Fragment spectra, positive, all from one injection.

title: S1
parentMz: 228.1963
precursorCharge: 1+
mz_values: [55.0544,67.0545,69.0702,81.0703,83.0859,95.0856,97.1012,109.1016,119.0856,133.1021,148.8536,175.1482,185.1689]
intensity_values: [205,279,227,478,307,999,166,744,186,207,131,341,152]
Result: Composition C13H26NO2+; not identified further. RT = 351 s Collision energy 30.
Assigned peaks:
- m/z 55.0544 C4H7+ (C9H19NO2 lost)
- m/z 67.0545 C5H7+ (C8H19NO2 lost)
- m/z 69.0702 C5H9+ (C8H17NO2 lost)
- m/z 81.0703 C6H9+ (C7H17NO2 lost)
- m/z 83.0859 C6H11+ (C7H15NO2 lost)
- m/z 95.0856 C7H11+ (C6H15NO2 lost)
- m/z 97.1012 C7H13+ (C6H13NO2 lost)
- m/z 109.1016 C8H13+ (C5H13NO2 lost)
- m/z 119.0856 C9H11+ (C4H15NO2 lost)
- m/z 133.1021 C10H13+ (C3H13NO2 lost)
- m/z 175.1482 C13H19+ (2 H2O + NH3 lost)

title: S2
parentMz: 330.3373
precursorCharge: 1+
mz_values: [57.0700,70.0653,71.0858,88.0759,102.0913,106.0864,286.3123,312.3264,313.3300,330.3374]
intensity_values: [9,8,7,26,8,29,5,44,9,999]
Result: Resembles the [M+H]+ spectrum of Lauryldiethanolamine (CCCCCCCCCCCCN(CCO)CCO, m/z 274.2741); the precursor differs by +C4H8. So [M+H]+ of C20H43NO2. The formula is firmer than the structure. RT = 351 s Collision energy 30.
Assigned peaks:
- m/z 57.0700 C4H9+
- m/z 70.0653 C4H8N+
- m/z 71.0858 C5H11+
- m/z 88.0759 C4H10NO+
- m/z 102.0913 C5H12NO+
- m/z 106.0864 C4H12NO2+
- m/z 312.3264 C20H42NO+ (H2O lost)
- m/z 330.3374 C20H44NO2+ precursor

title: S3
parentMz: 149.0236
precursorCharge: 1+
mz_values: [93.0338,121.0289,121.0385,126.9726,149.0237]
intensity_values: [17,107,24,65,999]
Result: Composition C8H5O3+; not identified further. RT = 351 s Collision energy 30.
Assigned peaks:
- m/z 93.0338 C6H5O+ (C2O2 lost)
- m/z 121.0289 C7H5O2+ (CO lost)
- m/z 149.0237 C8H5O3+ precursor

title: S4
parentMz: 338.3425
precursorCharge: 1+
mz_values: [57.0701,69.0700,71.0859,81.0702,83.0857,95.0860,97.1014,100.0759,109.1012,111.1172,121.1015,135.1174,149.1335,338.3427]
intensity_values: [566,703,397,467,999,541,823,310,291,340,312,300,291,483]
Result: [M+H]+ of FA 22:1 amide, C22H43NO; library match, given at the level the spectrum supports. RT = 352 s Collision energy 30.
Assigned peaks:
- m/z 57.0701 C4H9+
- m/z 69.0700 C5H9+
- m/z 71.0859 C5H11+
- m/z 81.0702 C6H9+
- m/z 83.0857 C6H11+
- m/z 95.0860 C7H11+
- m/z 97.1014 C7H13+
- m/z 100.0759 C5H10NO+
- m/z 109.1012 C8H13+
- m/z 111.1172 C8H15+
- m/z 121.1015 C9H13+
- m/z 135.1174 C10H15+
- m/z 149.1335 C11H17+ (C11H27NO lost)
- m/z 338.3427 C22H44NO+ precursor

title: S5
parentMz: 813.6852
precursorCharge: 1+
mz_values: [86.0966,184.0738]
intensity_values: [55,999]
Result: Lipid SM 42:2;O2 (C47H93N2O6P, [M+H]+); chains and positions are not fixed. RT = 352 s Collision energy 30.
Assigned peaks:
- m/z 86.0966 C5H12N+
- m/z 184.0738 C5H15NO4P+

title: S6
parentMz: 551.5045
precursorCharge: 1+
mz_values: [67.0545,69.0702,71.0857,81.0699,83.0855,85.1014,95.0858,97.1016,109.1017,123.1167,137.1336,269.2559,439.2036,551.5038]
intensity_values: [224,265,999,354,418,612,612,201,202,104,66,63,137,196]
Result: Composition C35H67O4+; not identified further. Likely class: Glycerolipids. RT = 352 s Collision energy 30.
Assigned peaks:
- m/z 67.0545 C5H7+
- m/z 69.0702 C5H9+
- m/z 71.0857 C5H11+
- m/z 81.0699 C6H9+
- m/z 83.0855 C6H11+
- m/z 85.1014 C6H13+
- m/z 95.0858 C7H11+
- m/z 97.1016 C7H13+
- m/z 109.1017 C8H13+
- m/z 123.1167 C9H15+
- m/z 137.1336 C10H17+
- m/z 551.5038 C35H67O4+ precursor

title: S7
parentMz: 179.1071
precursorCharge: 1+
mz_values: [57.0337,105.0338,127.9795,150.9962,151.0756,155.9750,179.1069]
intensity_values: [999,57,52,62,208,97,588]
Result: Likely formula C11H14O2 ([M+H]+, ion C11H15O2+). RT = 353 s Collision energy 30.
Assigned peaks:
- m/z 57.0337 C3H5O+ (C8H10O lost)
- m/z 105.0338 C7H5O+ (C4H10O lost)
- m/z 151.0756 C9H11O2+ (C2H4 lost)
- m/z 179.1069 C11H15O2+ precursor
Possible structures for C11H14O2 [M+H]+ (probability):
- 1-(4-ethoxyphenyl)propan-1-one, CCOc1ccc(C(=O)CC)cc1 (0.19)
- 5-phenylvaleric acid, O=C(O)CCCCc1ccccc1 (0.05)
- something else (0.76)

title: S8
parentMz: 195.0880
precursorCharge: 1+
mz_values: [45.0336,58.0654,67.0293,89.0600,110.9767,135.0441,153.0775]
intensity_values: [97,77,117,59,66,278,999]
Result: Best ion formula, uncertain: C8H11N4O2+. RT = 353 s Collision energy 30.
Assigned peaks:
- m/z 45.0336 C2H5O+ (C6H6N4O lost)
- m/z 58.0654 C3H8N+ (C5H3N3O2 lost)
- m/z 67.0293 C3H3N2+ (C5H8N2O2 lost)
- m/z 153.0775 C6H9N4O+ (C2H2O lost)

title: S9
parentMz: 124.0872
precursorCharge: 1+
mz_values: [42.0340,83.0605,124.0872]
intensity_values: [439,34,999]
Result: Likely formula C6H9N3 ([M+H]+, ion C6H10N3+). RT = 354 s Collision energy 30.
Assigned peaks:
- m/z 42.0340 C2H4N+ (C4H6N2 lost)
- m/z 83.0605 C4H7N2+ (C2H3N lost)
- m/z 124.0872 C6H10N3+ precursor
Possible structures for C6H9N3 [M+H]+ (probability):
- 2,4,6-trimethyl-1,3,5-triazine, Cc1nc(C)nc(C)n1 (0.43)
- 3,3'-Iminobispropanenitrile, N#CCCNCCC#N (0.10)
- 2,5-dimethylpyrimidin-4-amine, Cc1ncc(C)c(N)n1 (0.03)
- something else (0.44)

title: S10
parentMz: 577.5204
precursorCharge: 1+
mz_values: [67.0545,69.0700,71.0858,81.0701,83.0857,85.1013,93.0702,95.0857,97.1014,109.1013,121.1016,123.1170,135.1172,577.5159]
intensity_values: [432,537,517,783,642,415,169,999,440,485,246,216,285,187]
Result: Composition C37H69O4+; not identified further. RT = 354 s Collision energy 30.
Assigned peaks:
- m/z 67.0545 C5H7+
- m/z 69.0700 C5H9+
- m/z 71.0858 C5H11+
- m/z 81.0701 C6H9+
- m/z 83.0857 C6H11+
- m/z 85.1013 C6H13+
- m/z 93.0702 C7H9+
- m/z 95.0857 C7H11+
- m/z 97.1014 C7H13+
- m/z 109.1013 C8H13+
- m/z 121.1016 C9H13+
- m/z 123.1170 C9H15+
- m/z 135.1172 C10H15+
- m/z 577.5159 C37H69O4+ precursor

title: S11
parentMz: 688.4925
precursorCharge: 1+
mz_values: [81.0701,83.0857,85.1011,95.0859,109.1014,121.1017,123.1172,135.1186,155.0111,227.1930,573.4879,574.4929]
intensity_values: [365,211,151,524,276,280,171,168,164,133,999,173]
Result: Composition C37H71NO8P+; not identified further. RT = 354 s Collision energy 30.
Assigned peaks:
- m/z 81.0701 C6H9+
- m/z 83.0857 C6H11+
- m/z 85.1011 C6H13+
- m/z 95.0859 C7H11+
- m/z 109.1014 C8H13+
- m/z 121.1017 C9H13+
- m/z 123.1172 C9H15+
- m/z 155.0111 C3H8O5P+

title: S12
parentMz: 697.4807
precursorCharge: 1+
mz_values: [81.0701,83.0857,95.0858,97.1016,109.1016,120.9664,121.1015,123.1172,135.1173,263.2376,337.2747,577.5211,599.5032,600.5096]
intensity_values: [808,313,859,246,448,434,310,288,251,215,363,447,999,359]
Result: Composition C37H71NaO8P+; not identified further. Another ion of the same compound would help confirm this. RT = 354 s Collision energy 30.
Assigned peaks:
- m/z 81.0701 C6H9+
- m/z 83.0857 C6H11+
- m/z 95.0858 C7H11+
- m/z 97.1016 C7H13+
- m/z 109.1016 C8H13+
- m/z 121.1015 C9H13+
- m/z 123.1172 C9H15+
- m/z 135.1173 C10H15+
- m/z 263.2376 C18H31O+
- m/z 337.2747 C21H37O3+
- m/z 599.5032 C37H68NaO4+ (H3PO4 lost)

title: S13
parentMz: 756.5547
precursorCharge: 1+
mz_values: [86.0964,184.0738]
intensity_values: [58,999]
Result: PC 34:3, C42H78NO8P, [M+H]+; phosphatidylcholine by its class-specific fragments. RT = 355 s Collision energy 30.
Assigned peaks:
- m/z 86.0964 C5H12N+
- m/z 184.0738 C5H15NO4P+

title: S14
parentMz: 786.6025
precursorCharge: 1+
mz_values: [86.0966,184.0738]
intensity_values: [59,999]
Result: PC 36:2, C44H84NO8P, [M+H]+; phosphatidylcholine by its class-specific fragments. RT = 355 s Collision energy 30.
Assigned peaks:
- m/z 86.0966 C5H12N+
- m/z 184.0738 C5H15NO4P+

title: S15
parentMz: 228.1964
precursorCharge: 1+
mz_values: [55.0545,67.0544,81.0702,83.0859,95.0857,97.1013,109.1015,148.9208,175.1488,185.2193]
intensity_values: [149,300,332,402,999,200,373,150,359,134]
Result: Composition C13H26NO2+; not identified further. RT = 355 s Collision energy 30.
Assigned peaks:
- m/z 55.0545 C4H7+ (C9H19NO2 lost)
- m/z 67.0544 C5H7+ (C8H19NO2 lost)
- m/z 81.0702 C6H9+ (C7H17NO2 lost)
- m/z 83.0859 C6H11+ (C7H15NO2 lost)
- m/z 95.0857 C7H11+ (C6H15NO2 lost)
- m/z 97.1013 C7H13+ (C6H13NO2 lost)
- m/z 109.1015 C8H13+ (C5H13NO2 lost)
- m/z 175.1488 C13H19+ (2 H2O + NH3 lost)

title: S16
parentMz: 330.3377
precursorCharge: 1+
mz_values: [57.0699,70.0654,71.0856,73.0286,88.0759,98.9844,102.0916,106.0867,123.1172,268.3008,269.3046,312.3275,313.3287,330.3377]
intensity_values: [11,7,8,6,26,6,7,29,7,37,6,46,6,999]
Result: Composition C20H44NO2+; not identified further. Possibly formed in the source. RT = 356 s Collision energy 30.
Assigned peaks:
- m/z 57.0699 C4H9+
- m/z 70.0654 C4H8N+
- m/z 71.0856 C5H11+
- m/z 73.0286 C3H5O2+
- m/z 88.0759 C4H10NO+
- m/z 102.0916 C5H12NO+
- m/z 106.0867 C4H12NO2+
- m/z 123.1172 C9H15+
- m/z 268.3008 C18H38N+ (C2H6O2 lost)
- m/z 312.3275 C20H42NO+ (H2O lost)
- m/z 330.3377 C20H44NO2+ precursor

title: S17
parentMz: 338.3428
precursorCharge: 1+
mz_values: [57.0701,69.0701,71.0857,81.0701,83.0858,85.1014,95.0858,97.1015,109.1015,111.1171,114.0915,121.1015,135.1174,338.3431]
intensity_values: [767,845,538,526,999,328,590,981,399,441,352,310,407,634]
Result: Composition C22H44NO+; not identified further. RT = 356 s Collision energy 30.
Assigned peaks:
- m/z 57.0701 C4H9+
- m/z 69.0701 C5H9+
- m/z 71.0857 C5H11+
- m/z 81.0701 C6H9+
- m/z 83.0858 C6H11+
- m/z 85.1014 C6H13+
- m/z 95.0858 C7H11+
- m/z 97.1015 C7H13+
- m/z 109.1015 C8H13+
- m/z 111.1171 C8H15+
- m/z 114.0915 C6H12NO+
- m/z 121.1015 C9H13+
- m/z 135.1174 C10H15+
- m/z 338.3431 C22H44NO+ precursor

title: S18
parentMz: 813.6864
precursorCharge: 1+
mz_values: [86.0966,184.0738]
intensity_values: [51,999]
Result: Lipid SM 42:2;O2 (C47H93N2O6P, [M+H]+); chains and positions are not fixed. RT = 356 s Collision energy 30.
Assigned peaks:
- m/z 86.0966 C5H12N+
- m/z 184.0738 C5H15NO4P+

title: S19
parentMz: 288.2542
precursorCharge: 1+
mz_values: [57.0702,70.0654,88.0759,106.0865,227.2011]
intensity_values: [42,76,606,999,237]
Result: [M+H]+ of Lauryl diethanolamide (C16H33NO3); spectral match. CCCCCCCCCCCC(=O)N(CCO)CCO Chain, branch and double-bond positions are not determined. RT = 357 s Collision energy 30.
Assigned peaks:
- m/z 57.0702 C4H9+
- m/z 70.0654 C4H8N+
- m/z 88.0759 C4H10NO+
- m/z 106.0865 C4H12NO2+ (C12H22O lost)
- m/z 227.2011 C14H27O2+ (C2H7NO lost)

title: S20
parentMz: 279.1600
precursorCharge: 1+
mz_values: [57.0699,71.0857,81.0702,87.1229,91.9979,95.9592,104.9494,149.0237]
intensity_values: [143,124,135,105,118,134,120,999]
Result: Likely formula C16H22O4 ([M+H]+, ion C16H23O4+). RT = 357 s Collision energy 30.
Assigned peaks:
- m/z 57.0699 C4H9+
- m/z 71.0857 C5H11+
- m/z 81.0702 C6H9+ (C10H14O4 lost)
- m/z 149.0237 C8H5O3+ (C8H18O lost)
Possible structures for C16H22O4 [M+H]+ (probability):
- Dibutyl phthalate, CCCCOC(=O)c1ccccc1C(=O)OCCCC (0.30)
- Diisobutyl phthalate, CC(C)COC(=O)c1ccccc1C(=O)OCC(C)C (0.09)
- Octyl hydrogen phthalate, CCCCCCCCOC(=O)c1ccccc1C(=O)O (0.09)
- something else (0.52)

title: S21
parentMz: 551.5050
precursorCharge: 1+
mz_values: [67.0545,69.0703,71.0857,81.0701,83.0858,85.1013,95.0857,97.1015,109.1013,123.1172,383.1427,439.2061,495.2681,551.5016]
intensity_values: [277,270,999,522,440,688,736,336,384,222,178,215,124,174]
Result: Composition C35H67O4+; not identified further. RT = 357 s Collision energy 30.
Assigned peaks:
- m/z 67.0545 C5H7+
- m/z 69.0703 C5H9+
- m/z 71.0857 C5H11+
- m/z 81.0701 C6H9+
- m/z 83.0858 C6H11+
- m/z 85.1013 C6H13+
- m/z 95.0857 C7H11+
- m/z 97.1015 C7H13+
- m/z 109.1013 C8H13+
- m/z 123.1172 C9H15+
- m/z 551.5016 C35H67O4+ precursor

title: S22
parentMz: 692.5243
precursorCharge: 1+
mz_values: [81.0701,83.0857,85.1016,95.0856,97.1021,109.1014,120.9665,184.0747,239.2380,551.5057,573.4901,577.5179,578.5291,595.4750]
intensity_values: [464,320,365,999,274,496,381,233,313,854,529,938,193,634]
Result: Composition C37H75NO8P+; not identified further. Likely class: Glycerophospholipids. RT = 357 s Collision energy 30.
Assigned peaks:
- m/z 81.0701 C6H9+
- m/z 83.0857 C6H11+
- m/z 85.1016 C6H13+
- m/z 95.0856 C7H11+
- m/z 97.1021 C7H13+
- m/z 109.1014 C8H13+
- m/z 184.0747 C5H15NO4P+
- m/z 239.2380 C16H31O+
- m/z 551.5057 C35H67O4+ (C2H8NO4P lost)
- m/z 578.5291 C33H73NO4P+ (C4H2O4 lost)
- m/z 595.4750 C35H66NO4P+•

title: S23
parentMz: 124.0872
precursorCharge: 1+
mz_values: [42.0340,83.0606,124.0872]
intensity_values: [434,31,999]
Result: Likely formula C6H9N3 ([M+H]+, ion C6H10N3+). RT = 358 s Collision energy 30.
Assigned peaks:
- m/z 42.0340 C2H4N+ (C4H6N2 lost)
- m/z 83.0606 C4H7N2+ (C2H3N lost)
- m/z 124.0872 C6H10N3+ precursor
Possible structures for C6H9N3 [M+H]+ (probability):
- 2,4,6-trimethyl-1,3,5-triazine, Cc1nc(C)nc(C)n1 (0.43)
- 3,3'-Iminobispropanenitrile, N#CCCNCCC#N (0.10)
- 2,5-dimethylpyrimidin-4-amine, Cc1ncc(C)c(N)n1 (0.03)
- something else (0.44)

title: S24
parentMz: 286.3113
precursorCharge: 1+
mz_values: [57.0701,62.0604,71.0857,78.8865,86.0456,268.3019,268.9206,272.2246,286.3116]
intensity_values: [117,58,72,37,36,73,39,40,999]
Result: Likely formula C18H39NO ([M+H]+, ion C18H40NO+). RT = 358 s Collision energy 30.
Assigned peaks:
- m/z 57.0701 C4H9+
- m/z 62.0604 C2H8NO+
- m/z 71.0857 C5H11+
- m/z 286.3116 C18H40NO+ precursor

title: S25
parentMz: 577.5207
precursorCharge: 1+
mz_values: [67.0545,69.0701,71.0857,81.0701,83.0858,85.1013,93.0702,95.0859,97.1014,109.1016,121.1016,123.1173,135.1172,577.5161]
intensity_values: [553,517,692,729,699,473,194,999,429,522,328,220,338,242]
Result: Composition C37H69O4+; not identified further. Likely class: Glycerolipids. RT = 358 s Collision energy 30.
Assigned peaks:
- m/z 67.0545 C5H7+
- m/z 69.0701 C5H9+
- m/z 71.0857 C5H11+
- m/z 81.0701 C6H9+
- m/z 83.0858 C6H11+
- m/z 85.1013 C6H13+
- m/z 93.0702 C7H9+
- m/z 95.0859 C7H11+
- m/z 97.1014 C7H13+
- m/z 109.1016 C8H13+
- m/z 121.1016 C9H13+
- m/z 123.1173 C9H15+
- m/z 135.1172 C10H15+
- m/z 577.5161 C37H69O4+ precursor

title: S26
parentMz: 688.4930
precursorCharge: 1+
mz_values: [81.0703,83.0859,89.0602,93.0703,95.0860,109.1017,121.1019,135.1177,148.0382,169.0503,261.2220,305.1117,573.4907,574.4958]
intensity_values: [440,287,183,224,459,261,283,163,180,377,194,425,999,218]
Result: Composition C37H71NO8P+; not identified further. RT = 358 s Collision energy 30.
Assigned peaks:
- m/z 81.0703 C6H9+
- m/z 83.0859 C6H11+
- m/z 93.0703 C7H9+
- m/z 95.0860 C7H11+
- m/z 109.1017 C8H13+
- m/z 121.1019 C9H13+
- m/z 135.1177 C10H15+
- m/z 169.0503 C8H9O4+
- m/z 261.2220 C18H29O+

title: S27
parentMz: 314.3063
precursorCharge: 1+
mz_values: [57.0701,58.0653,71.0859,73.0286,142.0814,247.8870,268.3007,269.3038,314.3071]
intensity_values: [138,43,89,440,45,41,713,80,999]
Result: Likely formula C19H39NO2 ([M+H]+, ion C19H40NO2+). Likely class: Carboxylic acids and derivatives. RT = 359 s Collision energy 30.
Assigned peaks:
- m/z 57.0701 C4H9+
- m/z 58.0653 C3H8N+
- m/z 71.0859 C5H11+
- m/z 73.0286 C3H5O2+
- m/z 268.3007 C18H38N+ (CH2O2 lost)
- m/z 314.3071 C19H40NO2+ precursor

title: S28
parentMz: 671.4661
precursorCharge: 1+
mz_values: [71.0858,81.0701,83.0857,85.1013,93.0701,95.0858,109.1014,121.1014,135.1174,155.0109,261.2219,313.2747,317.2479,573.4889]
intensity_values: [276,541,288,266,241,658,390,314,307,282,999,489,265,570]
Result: Likely formula C37H67O8P ([M+H]+, ion C37H68O8P+). RT = 359 s Collision energy 30.
Assigned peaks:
- m/z 71.0858 C5H11+
- m/z 81.0701 C6H9+
- m/z 83.0857 C6H11+
- m/z 85.1013 C6H13+
- m/z 93.0701 C7H9+
- m/z 95.0858 C7H11+
- m/z 109.1014 C8H13+
- m/z 121.1014 C9H13+
- m/z 135.1174 C10H15+
- m/z 155.0109 C3H8O5P+
- m/z 261.2219 C18H29O+
- m/z 313.2747 C19H37O3+
- m/z 317.2479 C21H33O2+
- m/z 573.4889 C37H65O4+ (H3PO4 lost)

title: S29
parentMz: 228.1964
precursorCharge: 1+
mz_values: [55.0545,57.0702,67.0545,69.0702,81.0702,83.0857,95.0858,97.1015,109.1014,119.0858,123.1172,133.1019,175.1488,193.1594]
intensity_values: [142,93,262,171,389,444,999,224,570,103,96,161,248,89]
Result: Composition C13H26NO2+; not identified further. RT = 360 s Collision energy 30.
Assigned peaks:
- m/z 55.0545 C4H7+ (C9H19NO2 lost)
- m/z 57.0702 C4H9+ (C9H17NO2 lost)
- m/z 67.0545 C5H7+ (C8H19NO2 lost)
- m/z 69.0702 C5H9+ (C8H17NO2 lost)
- m/z 81.0702 C6H9+ (C7H17NO2 lost)
- m/z 83.0857 C6H11+ (C7H15NO2 lost)
- m/z 95.0858 C7H11+ (C6H15NO2 lost)
- m/z 97.1015 C7H13+ (C6H13NO2 lost)
- m/z 109.1014 C8H13+ (C5H13NO2 lost)
- m/z 119.0858 C9H11+ (C4H15NO2 lost)
- m/z 123.1172 C9H15+ (C4H11NO2 lost)
- m/z 133.1019 C10H13+ (C3H13NO2 lost)
- m/z 175.1488 C13H19+ (2 H2O + NH3 lost)
- m/z 193.1594 C13H21O+ (H2O + NH3 lost)

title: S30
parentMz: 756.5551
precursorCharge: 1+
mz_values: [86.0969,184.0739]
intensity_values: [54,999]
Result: Fragments are those of a phosphatidylcholine. Mass fits PC 34:3, C42H78NO8P, as [M+H]+. RT = 360 s Collision energy 30.
Assigned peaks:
- m/z 86.0969 C5H12N+
- m/z 184.0739 C5H15NO4P+

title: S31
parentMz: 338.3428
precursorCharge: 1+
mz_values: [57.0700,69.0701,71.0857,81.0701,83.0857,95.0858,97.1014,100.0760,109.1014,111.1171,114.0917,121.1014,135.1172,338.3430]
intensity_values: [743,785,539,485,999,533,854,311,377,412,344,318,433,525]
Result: Composition C22H44NO+; not identified further. Likely class: Fatty Acyls. RT = 361 s Collision energy 30.
Assigned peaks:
- m/z 57.0700 C4H9+
- m/z 69.0701 C5H9+
- m/z 71.0857 C5H11+
- m/z 81.0701 C6H9+
- m/z 83.0857 C6H11+
- m/z 95.0858 C7H11+
- m/z 97.1014 C7H13+
- m/z 100.0760 C5H10NO+
- m/z 109.1014 C8H13+
- m/z 111.1171 C8H15+
- m/z 114.0917 C6H12NO+
- m/z 121.1014 C9H13+
- m/z 135.1172 C10H15+
- m/z 338.3430 C22H44NO+ precursor

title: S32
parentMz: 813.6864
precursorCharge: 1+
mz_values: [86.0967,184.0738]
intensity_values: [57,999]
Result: SM 42:2;O2, C47H93N2O6P, [M+H]+; sphingomyelin by its class-specific fragments. RT = 361 s Collision energy 30.
Assigned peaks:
- m/z 86.0967 C5H12N+
- m/z 184.0738 C5H15NO4P+

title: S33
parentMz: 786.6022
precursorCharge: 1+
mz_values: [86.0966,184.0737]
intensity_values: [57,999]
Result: Fragments are those of a phosphatidylcholine. Mass fits PC 36:2, C44H84NO8P, as [M+H]+. RT = 361 s Collision energy 30.
Assigned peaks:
- m/z 86.0966 C5H12N+
- m/z 184.0737 C5H15NO4P+

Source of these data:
MS platform: Thermo Orbitrap Exploris 120
Study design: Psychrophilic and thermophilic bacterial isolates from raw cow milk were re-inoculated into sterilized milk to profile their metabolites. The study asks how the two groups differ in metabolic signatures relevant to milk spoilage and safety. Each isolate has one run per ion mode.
Sample metadata: group: thermophile; material: sterilized milk culture; method: positive ion mode; strain: isolate GR1; treatment: thermophilic isolate inoculated, 55 C for 48 hours
Dataset: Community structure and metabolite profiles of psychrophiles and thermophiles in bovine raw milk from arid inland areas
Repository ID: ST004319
